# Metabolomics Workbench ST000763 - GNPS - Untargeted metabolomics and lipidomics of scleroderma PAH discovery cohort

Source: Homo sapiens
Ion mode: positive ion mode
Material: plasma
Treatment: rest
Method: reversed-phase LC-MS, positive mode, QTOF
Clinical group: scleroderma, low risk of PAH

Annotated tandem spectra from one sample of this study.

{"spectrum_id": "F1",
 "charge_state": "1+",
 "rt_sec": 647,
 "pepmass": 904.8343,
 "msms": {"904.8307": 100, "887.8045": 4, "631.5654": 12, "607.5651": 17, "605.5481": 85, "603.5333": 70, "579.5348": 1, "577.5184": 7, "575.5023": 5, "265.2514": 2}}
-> triacylglycerol; TG 54:2; C57H106O6; [M+NH4]+. Only the total of carbons and double bonds is known.
Peak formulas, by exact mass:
575.5023: C37H67O4+
577.5184: C37H69O4+
603.5333: C39H71O4+
605.5481: C39H73O4+
607.5651: C39H75O4+
631.5654: C41H75O4+
887.8045: C57H107O6+
904.8307: C57H110NO6+ (precursor)

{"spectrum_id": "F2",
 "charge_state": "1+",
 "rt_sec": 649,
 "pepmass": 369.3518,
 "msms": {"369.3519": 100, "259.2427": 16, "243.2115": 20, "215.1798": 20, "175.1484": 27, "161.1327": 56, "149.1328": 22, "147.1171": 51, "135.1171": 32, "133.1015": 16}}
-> The ion is C27H45+. Class: Steroids and steroid derivatives.
Peak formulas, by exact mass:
133.1015: C10H13+
135.1171: C10H15+
147.1171: C11H15+
149.1328: C11H17+
161.1327: C12H17+
175.1484: C13H19+
215.1798: C16H23+
243.2115: C18H27+
259.2427: C19H31+
369.3519: C27H45+ (precursor)

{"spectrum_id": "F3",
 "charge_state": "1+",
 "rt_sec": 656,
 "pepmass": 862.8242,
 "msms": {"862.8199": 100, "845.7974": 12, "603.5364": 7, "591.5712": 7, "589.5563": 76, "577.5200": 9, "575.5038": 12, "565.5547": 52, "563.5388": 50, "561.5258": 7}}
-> Tentative: TG O-52:2 (C55H104O5, [M+NH4]+). Compound class: ether triacylglycerol.
Peak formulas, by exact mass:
561.5258: C37H69O3+
563.5388: C37H71O3+
565.5547: C37H73O3+
589.5563: C39H73O3+
845.7974: C55H105O5+
862.8199: C55H108NO5+ (precursor)

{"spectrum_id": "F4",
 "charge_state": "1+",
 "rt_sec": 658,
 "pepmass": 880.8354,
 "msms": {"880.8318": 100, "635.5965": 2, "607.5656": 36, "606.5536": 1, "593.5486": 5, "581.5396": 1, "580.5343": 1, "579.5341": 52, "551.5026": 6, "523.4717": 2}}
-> triacylglycerol; TG 52:0; C55H106O6; [M+NH4]+.
Peak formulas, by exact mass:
551.5026: C35H67O4+
579.5341: C37H71O4+
593.5486: C38H73O4+
607.5656: C39H75O4+
635.5965: C41H79O4+
880.8318: C55H110NO6+ (precursor)

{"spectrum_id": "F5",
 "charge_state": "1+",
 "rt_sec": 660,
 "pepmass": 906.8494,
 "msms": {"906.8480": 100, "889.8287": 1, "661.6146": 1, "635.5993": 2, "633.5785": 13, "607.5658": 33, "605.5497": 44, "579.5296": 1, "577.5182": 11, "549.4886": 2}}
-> triacylglycerol; TG 54:1; C57H108O6; [M+NH4]+.
Peak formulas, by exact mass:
549.4886: C35H65O4+
577.5182: C37H69O4+
605.5497: C39H73O4+
607.5658: C39H75O4+
633.5785: C41H77O4+
635.5993: C41H79O4+
906.8480: C57H112NO6+ (precursor)

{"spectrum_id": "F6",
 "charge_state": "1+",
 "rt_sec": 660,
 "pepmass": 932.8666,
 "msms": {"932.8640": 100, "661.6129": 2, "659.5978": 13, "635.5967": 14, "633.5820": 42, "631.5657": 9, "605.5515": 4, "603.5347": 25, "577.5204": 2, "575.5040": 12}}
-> Level 3: TG 56:2 | C59H110O6 | [M+NH4]+.
Peak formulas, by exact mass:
575.5040: C37H67O4+
577.5204: C37H69O4+
603.5347: C39H71O4+
605.5515: C39H73O4+
631.5657: C41H75O4+
633.5820: C41H77O4+
635.5967: C41H79O4+
659.5978: C43H79O4+
661.6129: C43H81O4+
932.8640: C59H114NO6+ (precursor)

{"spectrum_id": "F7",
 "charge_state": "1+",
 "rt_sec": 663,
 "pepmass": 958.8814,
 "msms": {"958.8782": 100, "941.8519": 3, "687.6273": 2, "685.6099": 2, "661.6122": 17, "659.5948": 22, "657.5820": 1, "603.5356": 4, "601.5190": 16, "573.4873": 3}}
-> Level 3: TG 58:3 | C61H112O6 | [M+NH4]+.
Peak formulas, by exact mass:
573.4873: C37H65O4+
601.5190: C39H69O4+
603.5356: C39H71O4+
657.5820: C43H77O4+
659.5948: C43H79O4+
661.6122: C43H81O4+
685.6099: C45H81O4+
687.6273: C45H83O4+
941.8519: C61H113O6+
958.8782: C61H116NO6+ (precursor)

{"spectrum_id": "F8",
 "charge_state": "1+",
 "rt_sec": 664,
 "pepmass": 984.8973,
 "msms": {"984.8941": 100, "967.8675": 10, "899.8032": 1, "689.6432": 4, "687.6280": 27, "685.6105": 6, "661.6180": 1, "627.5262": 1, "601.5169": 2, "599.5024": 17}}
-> Lipid: TG 60:4 (C63H114O6, [M+NH4]+).
Peak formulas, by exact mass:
599.5024: C39H67O4+
601.5169: C39H69O4+
685.6105: C45H81O4+
687.6280: C45H83O4+
689.6432: C45H85O4+
967.8675: C63H115O6+
984.8941: C63H118NO6+ (precursor)

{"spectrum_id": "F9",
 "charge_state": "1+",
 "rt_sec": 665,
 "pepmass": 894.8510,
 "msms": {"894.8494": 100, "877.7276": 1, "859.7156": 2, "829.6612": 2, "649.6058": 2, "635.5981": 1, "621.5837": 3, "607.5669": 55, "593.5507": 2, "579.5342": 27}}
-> [M+NH4]+ of TG 53:0, C56H108O6 (rule-based lipid annotation). Sum composition; the individual chains are not resolved.
Peak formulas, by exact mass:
579.5342: C37H71O4+
607.5669: C39H75O4+
621.5837: C40H77O4+
894.8494: C56H112NO6+ (precursor)

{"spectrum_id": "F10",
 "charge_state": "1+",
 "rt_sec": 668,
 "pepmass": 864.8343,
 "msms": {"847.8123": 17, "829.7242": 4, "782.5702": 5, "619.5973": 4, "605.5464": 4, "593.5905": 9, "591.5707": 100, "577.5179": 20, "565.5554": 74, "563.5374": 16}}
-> Tentative composition C55H110NO5+.
Peak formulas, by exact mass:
563.5374: C37H71O3+
565.5554: C37H73O3+
591.5707: C39H75O3+
593.5905: C39H77O3+
847.8123: C55H107O5+

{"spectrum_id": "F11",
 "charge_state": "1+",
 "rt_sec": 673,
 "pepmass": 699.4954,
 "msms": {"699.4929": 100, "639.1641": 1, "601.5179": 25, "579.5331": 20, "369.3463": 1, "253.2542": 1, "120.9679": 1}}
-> Ion C37H73NaO8P+, likely [M+Na]+ of C37H73O8P; structure open. Class: Glycerophospholipids.
Peak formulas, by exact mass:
579.5331: C35H72NaO4+
601.5179: C37H70NaO4+
699.4929: C37H73NaO8P+ (precursor)

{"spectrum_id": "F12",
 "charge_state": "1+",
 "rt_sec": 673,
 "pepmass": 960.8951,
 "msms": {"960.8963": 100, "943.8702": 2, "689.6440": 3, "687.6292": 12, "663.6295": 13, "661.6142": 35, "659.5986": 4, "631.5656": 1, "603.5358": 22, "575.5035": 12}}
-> [M+NH4]+ of TG 58:2, C61H114O6 (rule-based lipid annotation).
Peak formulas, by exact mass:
575.5035: C37H67O4+
603.5358: C39H71O4+
659.5986: C43H79O4+
661.6142: C43H81O4+
663.6295: C43H83O4+
687.6292: C45H83O4+
689.6440: C45H85O4+
943.8702: C61H115O6+
960.8963: C61H118NO6+ (precursor)

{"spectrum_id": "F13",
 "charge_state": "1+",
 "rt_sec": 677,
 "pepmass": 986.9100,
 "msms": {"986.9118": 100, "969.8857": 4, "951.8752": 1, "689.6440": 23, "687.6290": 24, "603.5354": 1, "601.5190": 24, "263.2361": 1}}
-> triacylglycerol; TG 60:3; C63H116O6; [M+NH4]+.
Peak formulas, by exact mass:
601.5190: C39H69O4+
687.6290: C45H83O4+
689.6440: C45H85O4+
969.8857: C63H117O6+
986.9118: C63H120NO6+ (precursor)

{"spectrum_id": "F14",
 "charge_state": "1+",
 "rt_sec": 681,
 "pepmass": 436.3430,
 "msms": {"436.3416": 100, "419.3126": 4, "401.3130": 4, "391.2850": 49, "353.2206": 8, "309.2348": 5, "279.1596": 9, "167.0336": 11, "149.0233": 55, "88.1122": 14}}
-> The ion is C26H46NO4+. Class: Benzene and substituted derivatives.
Peak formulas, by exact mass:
88.1122: C5H14N+
149.0233: C8H5O3+
167.0336: C8H7O4+
279.1596: C16H23O4+
391.2850: C24H39O4+
436.3416: C26H46NO4+ (precursor)
Candidates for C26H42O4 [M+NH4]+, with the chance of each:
Dinonyl phthalate, CCCCCCCCCOC(=O)c1ccccc1C(=O)OCCCCCCCCC 0.12
2-octadecoxycarbonylbenzoic acid, CCCCCCCCCCCCCCCCCCOC(=O)c1ccccc1C(=O)O 0.04
Octyl decyl phthalate, CCCCCCCCCCOC(=O)c1ccccc1C(=O)OCCCCCCCC 0.03
something else 0.81

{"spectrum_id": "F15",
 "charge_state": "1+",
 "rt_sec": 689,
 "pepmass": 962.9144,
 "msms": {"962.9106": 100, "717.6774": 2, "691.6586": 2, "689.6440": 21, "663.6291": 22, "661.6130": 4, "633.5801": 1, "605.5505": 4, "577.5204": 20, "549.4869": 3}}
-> triacylglycerol; TG 58:1; C61H116O6; [M+NH4]+.
Peak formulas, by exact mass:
549.4869: C35H65O4+
577.5204: C37H69O4+
605.5505: C39H73O4+
661.6130: C43H81O4+
663.6291: C43H83O4+
689.6440: C45H85O4+
691.6586: C45H87O4+
717.6774: C47H89O4+
962.9106: C61H120NO6+ (precursor)

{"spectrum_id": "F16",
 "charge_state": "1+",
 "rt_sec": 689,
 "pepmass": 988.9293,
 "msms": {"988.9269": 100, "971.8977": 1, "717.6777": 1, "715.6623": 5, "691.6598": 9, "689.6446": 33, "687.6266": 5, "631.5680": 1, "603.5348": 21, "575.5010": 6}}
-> Level 3: TG 60:2 | C63H118O6 | [M+NH4]+. Sum composition; the individual chains are not resolved.
Peak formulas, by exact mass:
575.5010: C37H67O4+
603.5348: C39H71O4+
687.6266: C45H83O4+
689.6446: C45H85O4+
691.6598: C45H87O4+
715.6623: C47H87O4+
988.9269: C63H122NO6+ (precursor)

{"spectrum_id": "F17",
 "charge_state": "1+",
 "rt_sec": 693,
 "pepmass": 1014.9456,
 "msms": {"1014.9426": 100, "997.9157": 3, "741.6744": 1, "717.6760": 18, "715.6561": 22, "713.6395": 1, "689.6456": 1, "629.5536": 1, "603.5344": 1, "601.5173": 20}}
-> Lipid: TG 62:3 (C65H120O6, [M+NH4]+). Only the total of carbons and double bonds is known.
Peak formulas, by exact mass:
601.5173: C39H69O4+
629.5536: C41H73O4+
717.6760: C47H89O4+
997.9157: C65H121O6+
1014.9426: C65H124NO6+ (precursor)

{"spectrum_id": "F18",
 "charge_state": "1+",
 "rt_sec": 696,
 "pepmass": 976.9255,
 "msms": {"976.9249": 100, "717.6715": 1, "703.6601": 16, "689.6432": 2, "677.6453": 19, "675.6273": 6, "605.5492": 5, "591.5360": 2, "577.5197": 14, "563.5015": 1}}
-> triacylglycerol; TG 59:1; C62H118O6; [M+NH4]+. Only the total of carbons and double bonds is known.
Peak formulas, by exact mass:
563.5015: C36H67O4+
577.5197: C37H69O4+
591.5360: C38H71O4+
605.5492: C39H73O4+
675.6273: C44H83O4+
677.6453: C44H85O4+
689.6432: C45H85O4+
703.6601: C46H87O4+
976.9249: C62H122NO6+ (precursor)

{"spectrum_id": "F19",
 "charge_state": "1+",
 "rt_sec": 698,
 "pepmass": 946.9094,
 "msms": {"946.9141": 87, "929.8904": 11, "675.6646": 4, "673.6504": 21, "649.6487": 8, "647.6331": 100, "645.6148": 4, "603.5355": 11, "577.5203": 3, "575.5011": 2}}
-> Tentative composition C61H120NO5+.
Peak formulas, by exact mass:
645.6148: C43H81O3+
647.6331: C43H83O3+
649.6487: C43H85O3+
673.6504: C45H85O3+
929.8904: C61H117O5+
946.9141: C61H120NO5+ (precursor)

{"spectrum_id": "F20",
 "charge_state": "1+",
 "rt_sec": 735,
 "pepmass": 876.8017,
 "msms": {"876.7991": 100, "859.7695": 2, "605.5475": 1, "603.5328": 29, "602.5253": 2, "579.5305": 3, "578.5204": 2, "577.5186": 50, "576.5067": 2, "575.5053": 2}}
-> triacylglycerol; TG 52:2; C55H102O6; [M+NH4]+.
Peak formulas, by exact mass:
577.5186: C37H69O4+
603.5328: C39H71O4+
876.7991: C55H106NO6+ (precursor)

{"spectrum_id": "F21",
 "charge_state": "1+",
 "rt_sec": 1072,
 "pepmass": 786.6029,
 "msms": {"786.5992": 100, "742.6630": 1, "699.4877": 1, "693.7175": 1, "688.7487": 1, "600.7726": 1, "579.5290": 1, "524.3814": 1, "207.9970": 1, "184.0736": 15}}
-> phosphatidylcholine; PC 36:2; C44H84NO8P; [M+H]+.
Peak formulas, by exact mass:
184.0736: C5H15NO4P+
786.5992: C44H85NO8P+ (precursor)
